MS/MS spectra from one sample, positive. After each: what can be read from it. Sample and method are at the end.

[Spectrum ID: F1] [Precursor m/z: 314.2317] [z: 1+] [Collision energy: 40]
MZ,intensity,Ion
57.034,0.015,
58.066,0.011,
60.082,0.094,C3H10N+
69.071,0.026,
85.029,1.000,C4H5O2+
100.076,0.012,
135.116,0.020,C10H15+ loss of C7H17NO4
144.102,0.028,
153.127,0.013,C10H17O+ loss of C7H15NO3
255.158,0.070,C14H23O4+ loss of C3H9N
314.232,0.469,C17H32NO4+ (precursor)
-> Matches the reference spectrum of CAR 10:1: C17H32NO4, ion [M]+. Elutes at 0.6 min.

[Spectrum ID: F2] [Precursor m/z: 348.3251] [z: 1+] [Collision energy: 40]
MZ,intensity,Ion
57.034,0.038,C3H5O+
58.066,0.211,C3H8N+
59.069,0.010,
60.082,0.012,
68.899,0.017,
68.903,0.025,
74.097,0.011,
88.113,0.012,
91.055,0.097,C7H7+
93.070,0.027,
105.070,0.021,
106.074,0.017,
115.054,0.097,C9H7+
117.070,0.689,C9H9+
119.086,0.133,C9H11+
135.080,0.149,C9H11O+
136.062,0.026,
148.949,0.012,
212.237,0.137,C14H30N+ loss of C9H12O
214.253,0.054,C14H32N+ loss of C9H10O
348.325,1.000,C23H42NO+ (precursor)
-> Ion formula C23H42NO+; adduct and structure open. Class: Benzene and substituted derivatives. Elutes at 0.8 min.
Structure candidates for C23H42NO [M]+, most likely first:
- CCCCCCCCCCCC[N+](C)(C)C(C)C(O)c1ccccc1, p=0.23
- not listed, p=0.77

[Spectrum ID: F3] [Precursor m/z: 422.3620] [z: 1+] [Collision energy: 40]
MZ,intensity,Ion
55.055,0.040,
57.034,0.029,
58.066,0.026,
60.082,0.196,C3H10N+
67.055,0.215,C5H7+
69.070,0.021,
79.055,0.044,C6H7+
81.070,0.179,C6H9+
84.081,0.026,
85.029,1.000,C4H5O2+
91.055,0.021,
93.070,0.031,
95.086,0.161,C7H11+
102.092,0.011,
102.128,0.402,C6H16N+
105.070,0.020,
107.086,0.018,
109.101,0.083,C8H13+
121.101,0.016,
123.117,0.035,
144.102,0.046,C7H14NO2+
225.257,0.011,
278.870,0.012,
363.255,0.013,
380.760,0.011,
-> Ion formula C26H48NO3+; adduct and structure open. Class: Fatty Acyls. Elutes at 0.9 min.
Structure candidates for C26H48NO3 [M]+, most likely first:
- CCC=CCC=CCC=CCCCCCCCCCOC(CC(=O)O)C[N+](C)(C)C (in silico), p=0.14
- not listed, p=0.86

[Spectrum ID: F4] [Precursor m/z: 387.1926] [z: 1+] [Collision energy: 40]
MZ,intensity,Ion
53.039,0.029,
55.055,0.038,
57.071,0.135,C4H9+
71.050,0.118,C4H7O+
83.050,0.189,C5H7O+
85.029,0.014,
91.055,0.012,
95.049,0.015,
98.985,0.012,
101.060,0.052,C5H9O2+
129.070,0.015,
147.080,0.010,
147.117,0.032,
175.015,0.913,C8H8KO2+
181.026,0.014,
227.046,0.046,C12H12KO2+ loss of C9H20O2
231.078,0.070,C12H16KO2+ loss of C9H16O2
275.067,0.104,
331.130,1.000,C17H24KO4+ loss of C4H8
387.192,0.282,C21H32KO4+ (precursor)
-> Ion formula C21H32KO4+; adduct and structure open. This ion alone may not settle the call. Elutes at 0.7 min.

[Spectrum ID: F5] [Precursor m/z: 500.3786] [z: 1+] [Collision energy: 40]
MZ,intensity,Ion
57.034,0.085,C3H5O+
59.050,1.000,C3H7O+
60.082,0.066,
84.081,0.063,
88.113,0.226,
89.060,0.064,C4H9O2+
102.128,0.234,
117.091,0.241,C6H13O2+
125.143,0.049,
171.116,0.061,C13H15+
171.138,0.106,C10H19O2+
175.133,0.102,C9H19O3+
189.127,0.095,C13H17O+
195.037,0.055,
232.965,0.064,
233.176,0.084,C12H25O4+
234.875,0.054,
500.378,0.125,C24H54NO9+ (precursor)
-> Ion formula C24H54NO9+; adduct and structure open. Elutes at 0.7 min.

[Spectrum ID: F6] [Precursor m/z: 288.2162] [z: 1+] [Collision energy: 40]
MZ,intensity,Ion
60.082,0.150,C3H10N+
68.910,0.284,
75.883,0.117,
85.029,1.000,C4H5O2+
132.972,0.126,
288.217,0.543,C15H30NO4+ (precursor)
-> Ion formula C15H30NO4+; adduct and structure open. Class: Fatty Acyls. Elutes at 0.7 min.

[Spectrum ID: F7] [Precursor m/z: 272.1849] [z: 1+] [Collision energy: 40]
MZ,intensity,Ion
58.066,1.000,C3H8N+
69.993,0.094,C2NO2+
72.081,0.175,C4H10N+
81.070,0.414,C6H9+ loss of C8H17NO4
84.082,0.146,C5H10N+ loss of C9H16O4
87.044,0.123,C4H7O2+ loss of C10H19NO2
100.076,0.304,C5H10NO+ loss of C9H16O3
102.092,0.421,C5H12NO+ loss of C9H14O3
111.044,0.140,C6H7O2+ loss of C8H19NO2
123.117,0.294,C9H15+ loss of C5H11NO4
129.085,0.108,
160.097,0.321,C7H14NO3+ loss of C7H12O
272.185,0.820,C14H26NO4+ (precursor)
-> Ion formula C14H26NO4+; adduct and structure open. Elutes at 0.6 min.
Structure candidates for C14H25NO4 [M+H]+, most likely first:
- CC1(C)CC(OC(=O)CCCC(=O)O)CC(C)(C)N1, p=0.28
- COC(=O)CCC(=O)OC1CC(C)(C)NC(C)(C)C1, p=0.14
- CC(CC(=O)OC1CC(C)(C)NC(C)(C)C1)C(=O)O, p=0.05
- not listed, p=0.53

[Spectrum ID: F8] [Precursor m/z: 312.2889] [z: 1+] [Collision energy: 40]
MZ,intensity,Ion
55.019,0.066,C3H3O+
55.055,0.130,C4H7+
56.981,0.052,
57.071,0.060,C4H9+
60.081,0.070,C3H10N+
67.055,0.093,C5H7+
69.071,0.187,C5H9+
73.029,0.171,C3H5O2+
79.055,0.093,C6H7+
81.070,0.116,C6H9+
83.086,0.119,C6H11+
93.070,0.084,C7H9+
95.086,0.130,C7H11+
97.065,0.138,C6H9O+
99.044,0.555,C5H7O2+
109.024,0.059,
109.102,0.068,C8H13+
121.101,0.134,C9H13+ loss of C10H25NO2
130.864,0.054,
191.179,0.096,
253.216,0.718,C16H29O2+ loss of C3H9N
306.964,0.108,
312.290,1.000,C19H38NO2+ (precursor)
-> C19H38NO2+; most likely C19H38NO2 as [M]+. No structure assigned. Class: Organonitrogen compounds. Elutes at 0.9 min.

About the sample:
Sample origin: Mus musculus
Mass spectrometer: Thermo Q Exactive Plus Orbitrap
Sample metadata: material: heart; time: 2 weeks post-surgery; treatment: sham surgery (control); method: positive ion mode, reversed phase C18; genotype: Fgf21 floxed control (wild type); chromatography: Reversed phase; ACQUITY UPLC CSH C18 (100 x 2.1mm,1.7um)
Dataset: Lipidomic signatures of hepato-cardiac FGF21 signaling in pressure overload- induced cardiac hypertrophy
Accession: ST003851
